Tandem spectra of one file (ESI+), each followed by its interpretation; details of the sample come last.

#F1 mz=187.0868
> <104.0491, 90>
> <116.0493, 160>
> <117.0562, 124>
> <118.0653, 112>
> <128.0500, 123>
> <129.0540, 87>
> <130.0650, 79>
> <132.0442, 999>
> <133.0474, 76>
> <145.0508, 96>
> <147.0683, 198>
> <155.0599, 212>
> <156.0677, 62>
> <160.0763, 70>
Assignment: Ion C11H11N2O+, likely [M+H]+ of C11H10N2O; structure open. (p = 0.98). tR 5.4 min.
Annotated peaks: 160.0763: C10H10NO+; 155.0599: C10H7N2+; 132.0442: C8H6NO+; 130.0650: C9H8N+; 128.0500: C9H6N+; 118.0653: C8H8N+; 116.0493: C8H6N+; 104.0491: C7H6N+
Candidates for C11H10N2O [M+H]+, with the chance of each: Caulilexin C, COn1cc(CC#N)c2ccccc21 45%; something else 55%

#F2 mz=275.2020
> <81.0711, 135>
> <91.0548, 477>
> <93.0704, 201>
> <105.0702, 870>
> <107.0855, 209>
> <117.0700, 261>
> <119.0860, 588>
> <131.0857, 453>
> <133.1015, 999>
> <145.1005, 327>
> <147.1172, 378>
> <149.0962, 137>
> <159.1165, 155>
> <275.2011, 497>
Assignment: Composition C18H27O2+; not identified further. (p = 1.00). tR 5.0 min.
Annotated peaks: 275.2011: precursor; 159.1165: C12H15+; 149.0962: C10H13O+; 147.1172: C11H15+; 145.1005: C11H13+; 133.1015: C10H13+; 131.0857: C10H11+; 119.0860: C9H11+; 117.0700: C9H9+; 107.0855: C8H11+; 105.0702: C8H9+; 93.0704: C7H9+; 91.0548: C7H7+; 81.0711: C6H9+

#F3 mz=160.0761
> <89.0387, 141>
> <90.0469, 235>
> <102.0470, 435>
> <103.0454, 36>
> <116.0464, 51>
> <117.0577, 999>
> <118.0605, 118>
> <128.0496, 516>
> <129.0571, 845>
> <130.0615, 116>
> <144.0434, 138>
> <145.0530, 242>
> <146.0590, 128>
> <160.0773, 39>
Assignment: Composition C10H10NO+; not identified further. (p = 1.00). tR 4.4 min.
Annotated peaks: 160.0773: precursor; 146.0590: C9H8NO+; 144.0434: C9H6NO+; 128.0496: C9H6N+; 89.0387: C7H5+

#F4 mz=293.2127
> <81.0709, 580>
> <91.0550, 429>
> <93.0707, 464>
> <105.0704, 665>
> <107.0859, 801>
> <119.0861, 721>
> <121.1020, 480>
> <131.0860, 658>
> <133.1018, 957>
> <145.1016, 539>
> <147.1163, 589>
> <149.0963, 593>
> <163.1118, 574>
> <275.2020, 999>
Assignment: Composition C18H29O3+; not identified further. (p = 1.00). tR 5.0 min.
Annotated peaks: 275.2020: C18H27O2+; 163.1118: C11H15O+; 149.0963: C10H13O+; 147.1163: C11H15+; 145.1016: C11H13+; 133.1018: C10H13+; 131.0860: C10H11+; 121.1020: C9H13+; 119.0861: C9H11+; 107.0859: C8H11+; 105.0704: C8H9+; 93.0707: C7H9+; 91.0550: C7H7+; 81.0709: C6H9+

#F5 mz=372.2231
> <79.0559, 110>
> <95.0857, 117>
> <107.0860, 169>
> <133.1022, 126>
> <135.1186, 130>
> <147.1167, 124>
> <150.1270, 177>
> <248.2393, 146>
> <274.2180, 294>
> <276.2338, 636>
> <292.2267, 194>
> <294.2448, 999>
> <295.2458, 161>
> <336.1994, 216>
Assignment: Composition C19H34NO4S+; not identified further. (p = 0.94). tR 5.8 min.
Annotated peaks: 336.1994: C19H30NO2S+; 294.2448: C18H32NO2+; 292.2267: C18H30NO2+; 248.2393: C17H30N+; 150.1270: C10H16N+; 147.1167: C11H15+; 135.1186: C10H15+; 133.1022: C10H13+; 107.0860: C8H11+; 95.0857: C7H11+; 79.0559: C6H7+

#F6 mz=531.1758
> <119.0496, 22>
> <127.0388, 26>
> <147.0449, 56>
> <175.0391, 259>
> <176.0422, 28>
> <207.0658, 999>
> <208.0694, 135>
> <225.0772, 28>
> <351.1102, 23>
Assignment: Composition C23H31O14+; not identified further. (p = 1.00). tR 4.2 min.
Annotated peaks: 207.0658: C11H11O4+; 175.0391: C10H7O3+; 147.0449: C9H7O2+

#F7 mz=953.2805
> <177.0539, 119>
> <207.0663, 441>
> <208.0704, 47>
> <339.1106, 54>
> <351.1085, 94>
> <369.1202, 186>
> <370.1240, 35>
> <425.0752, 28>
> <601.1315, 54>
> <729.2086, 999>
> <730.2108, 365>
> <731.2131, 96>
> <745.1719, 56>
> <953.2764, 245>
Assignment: Ion C44H50NaO22+, likely [M+Na]+ of C44H50O22; structure open. (p = 0.93). tR 4.5 min.
Annotated peaks: 953.2764: precursor; 339.1106: C16H19O8+; 207.0663: C11H11O4+
Candidates for C44H50O22 [M+Na]+, with the chance of each: 2-Feruloyl-1,2'-disinapoylgentiobiose, COc1cc(C=CC(=O)OC2C(OC(=O)C=Cc3cc(OC)c(O)c(OC)c3)OC(COC3OC(CO)C(O)C(O)C3OC(=O)C=Cc3cc(OC)c(O)c(OC)c3)C(O)C2O)ccc1O 21%; COc1cc(C=CC(=O)OC2C(OC(=O)C=Cc3cc(OC)c(O)c(OC)c3)OC(COC3OC(COC(=O)C=Cc4cc(OC)c(O)c(OC)c4)C(O)C(O)C3O)C(O)C2O)ccc1O (in silico) 5%; COc1cc(C=CC(=O)OC2C(OCC3OC(OC(=O)C=Cc4cc(OC)c(O)c(OC)c4)C(OC(=O)C=Cc4cc(OC)c(O)c(OC)c4)C(O)C3O)OC(CO)C(O)C2O)ccc1O (in silico) 4%; something else 70%

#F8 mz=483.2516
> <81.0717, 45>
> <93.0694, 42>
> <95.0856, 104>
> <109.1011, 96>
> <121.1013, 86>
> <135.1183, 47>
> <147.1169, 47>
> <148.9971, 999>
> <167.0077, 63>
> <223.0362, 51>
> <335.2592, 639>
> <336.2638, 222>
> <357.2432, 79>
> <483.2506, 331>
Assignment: Ion C23H41NaO7P+, likely [M+Na]+ of C23H41O7P; structure open. Likely class: Glycerophospholipids. (p = 0.98). tR 7.0 min.
Annotated peaks: 483.2506: precursor; 167.0077: C2H9NaO5P+; 148.9971: C2H7NaO4P+; 147.1169: C11H15+; 135.1183: C10H15+; 121.1013: C9H13+; 109.1011: C8H13+; 95.0856: C7H11+; 81.0717: C6H9+
Candidates for C23H41O7P [M+Na]+, with the chance of each: CCC=CCC=CCC=CCCCCCCCC(=O)OCC(O)COP(=O)(O)OCC 43%; CCC=CCC=CCC=CCCCCCCCC(=O)OC(CO)COP(=O)(O)OCC (in silico) 3%; something else 54%

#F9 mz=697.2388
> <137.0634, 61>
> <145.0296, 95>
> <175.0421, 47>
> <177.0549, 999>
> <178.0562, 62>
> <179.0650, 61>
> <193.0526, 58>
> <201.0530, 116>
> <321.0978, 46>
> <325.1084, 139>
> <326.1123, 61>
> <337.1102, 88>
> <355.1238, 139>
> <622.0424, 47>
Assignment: Composition C32H41O17+; not identified further. (p = 0.92). tR 4.1 min.
Annotated peaks: 355.1238: C13H23O11+; 325.1084: C19H17O5+; 321.0978: C16H17O7+; 201.0530: C12H9O3+; 177.0549: C10H9O3+; 145.0296: C9H5O2+

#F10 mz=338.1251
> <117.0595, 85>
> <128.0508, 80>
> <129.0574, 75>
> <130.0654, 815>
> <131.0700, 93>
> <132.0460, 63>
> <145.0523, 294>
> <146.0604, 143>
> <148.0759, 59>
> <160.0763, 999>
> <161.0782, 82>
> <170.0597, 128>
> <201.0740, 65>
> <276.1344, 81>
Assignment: Ion C16H20NO7+, likely [M+H]+ of C16H19NO7; structure open. (p = 0.94). tR 4.0 min.
Annotated peaks: 201.0740: C9H13O5+; 170.0597: C11H8NO+; 160.0763: C10H10NO+; 148.0759: C9H10NO+; 146.0604: C9H8NO+; 132.0460: C8H6NO+; 130.0654: C9H8N+; 128.0508: C9H6N+

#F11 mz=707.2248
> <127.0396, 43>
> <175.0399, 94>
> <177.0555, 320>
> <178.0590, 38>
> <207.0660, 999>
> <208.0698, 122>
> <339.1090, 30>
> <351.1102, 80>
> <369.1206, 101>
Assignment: Composition C33H39O17+; not identified further. Likely class: Cinnamic acids and derivatives. (p = 0.96). tR 4.5 min.
Annotated peaks: 369.1206: C17H21O9+; 207.0660: C11H11O4+; 177.0555: C10H9O3+; 175.0399: C10H7O3+; 127.0396: C6H7O3+
Candidates for C33H40O18 [M+H-H2O]+, with the chance of each: 2-Feruloyl-1-sinapoylgentiobiose, COc1cc(C=CC(=O)OC2C(OC(=O)C=Cc3cc(OC)c(O)c(OC)c3)OC(COC3OC(CO)C(O)C(O)C3O)C(O)C2O)ccc1O 6%; Arillanin A, COc1cc(C=CC(=O)OC2C(O)C(CO)OC2(CO)OC2OC(COC(=O)C=Cc3cc(OC)c(O)c(OC)c3)C(O)C(O)C2O)ccc1O 4%; COc1cc(C=CC(=O)OC2C(O)C(CO)OC(OC3(CO)OC(COC(=O)C=Cc4cc(OC)c(O)c(OC)c4)C(O)C3O)C2O)ccc1O 3%; something else 87%

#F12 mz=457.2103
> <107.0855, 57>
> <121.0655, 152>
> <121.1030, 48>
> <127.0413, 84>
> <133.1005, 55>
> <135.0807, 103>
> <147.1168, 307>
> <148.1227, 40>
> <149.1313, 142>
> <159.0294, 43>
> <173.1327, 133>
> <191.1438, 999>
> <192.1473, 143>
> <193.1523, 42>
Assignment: Composition C22H33O10+; not identified further. (p = 0.94). tR 4.4 min.
Annotated peaks: 191.1438: C13H19O+; 173.1327: C13H17+; 159.0294: C6H7O5+; 149.1313: C11H17+; 147.1168: C11H15+; 135.0807: C9H11O+; 133.1005: C10H13+; 121.1030: C9H13+; 121.0655: C8H9O+; 107.0855: C8H11+

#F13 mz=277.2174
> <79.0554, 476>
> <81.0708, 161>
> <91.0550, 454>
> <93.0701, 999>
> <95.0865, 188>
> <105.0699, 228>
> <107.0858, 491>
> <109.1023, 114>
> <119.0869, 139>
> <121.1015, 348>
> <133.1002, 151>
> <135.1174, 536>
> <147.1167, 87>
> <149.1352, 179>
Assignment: Composition C18H29O2+; not identified further. (p = 1.00). tR 6.7 min.
Annotated peaks: 147.1167: C11H15+; 135.1174: C10H15+; 133.1002: C10H13+; 121.1015: C9H13+; 119.0869: C9H11+; 109.1023: C8H13+; 107.0858: C8H11+; 105.0699: C8H9+; 95.0865: C7H11+; 93.0701: C7H9+; 91.0550: C7H7+; 81.0708: C6H9+; 79.0554: C6H7+

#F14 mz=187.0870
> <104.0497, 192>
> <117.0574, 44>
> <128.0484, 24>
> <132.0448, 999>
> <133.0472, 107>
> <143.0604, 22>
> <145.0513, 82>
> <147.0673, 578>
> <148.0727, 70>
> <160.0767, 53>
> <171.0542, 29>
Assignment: Ion C11H11N2O+, likely [M+H]+ of C11H10N2O; structure open. Likely class: Indoles and derivatives. (p = 0.99). tR 4.9 min.
Annotated peaks: 160.0767: C10H10NO+; 132.0448: C8H6NO+; 104.0497: C7H6N+
Candidates for C11H10N2O [M+H]+, with the chance of each: 2-(5-methoxy-1H-indol-3-yl)acetonitrile, COc1ccc2[nH]cc(CC#N)c2c1 44%; COc1ccc2c(CC#N)c[nH]c2c1 13%; Caulilexin C, COn1cc(CC#N)c2ccccc21 4%; COc1cccc2[nH]cc(CC#N)c12 4%; something else 35%

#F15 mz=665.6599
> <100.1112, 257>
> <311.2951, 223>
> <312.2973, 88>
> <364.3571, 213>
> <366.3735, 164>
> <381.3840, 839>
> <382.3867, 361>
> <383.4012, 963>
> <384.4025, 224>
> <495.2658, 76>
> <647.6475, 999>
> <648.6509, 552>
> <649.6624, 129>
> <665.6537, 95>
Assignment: Ion C42H85N2O3+, likely [M+H]+ of C42H84N2O3; structure open. (p = 0.99). tR 11.3 min.
Annotated peaks: 665.6537: precursor; 647.6475: C42H83N2O2+; 383.4012: C24H51N2O+; 381.3840: C24H49N2O+; 366.3735: C24H48NO+; 364.3571: C24H46NO+; 311.2951: C20H39O2+; 100.1112: C6H14N+
Candidates for C42H84N2O3 [M+H]+, with the chance of each: CCCCCCCCCCCCCCCCCC(=O)NCCCCCCNC(=O)CCCCCCCCCCC(O)CCCCCC (in silico) 19%; something else 81%

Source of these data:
Source given for the study: food metagenome
Instrument: maXis
Method: dilution 1x
Project: GFOP - subsets - Qemistree
